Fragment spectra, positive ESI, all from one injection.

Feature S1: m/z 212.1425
- ++++ above 70% of base peak: 120.080 [C8H10N+ (loss of C7H8)]
- +++ 30-70%: 212.142 [C15H18N+ (precursor)], 169.087
- ++ 10-30%: 180.974, 170.097 [C12H12N+ (loss of C3H6)], 168.080 [C12H10N+ (loss of C3H8)], 135.104, 134.097 [C9H12N+ (loss of C6H6)]
- + below 10%: 204.975, 198.971, 188.998, 185.962, 179.917, 171.101, 156.979, 152.978, 145.011, 143.081, 142.979, 140.993, 127.962, 126.968, 121.084, 119.073, 113.967, 107.080, 103.054 [C8H7+], 92.050 [C6H6N+]
Call: Likely formula C15H17N ([M+H]+, ion C15H18N+). Confidence 0.98. tR 9.5 min.

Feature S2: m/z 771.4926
- ++++ above 70% of base peak: 771.495 [C43H73NaO8P+ (precursor)]
- ++ 10-30%: 769.838, 769.520, 726.129, 716.764, 670.431, 627.352, 592.366, 571.094, 431.242, 373.201 [C22H29O5+], 344.238, 323.212, 317.175 [C19H25O4+], 301.695, 290.121, 258.163, 246.133, 233.160, 213.103, 212.130, 199.199, 191.118, 177.099, 151.078, 147.092, 133.078, 117.084
Call: Composition C43H73NaO8P+; not identified further. This ion alone may not settle the call. Confidence 0.92. tR 13.2 min.

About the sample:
Mass spectrometer: maXis
Method: aqueous extract, maXis
Run type: blank
Project: Human dataset
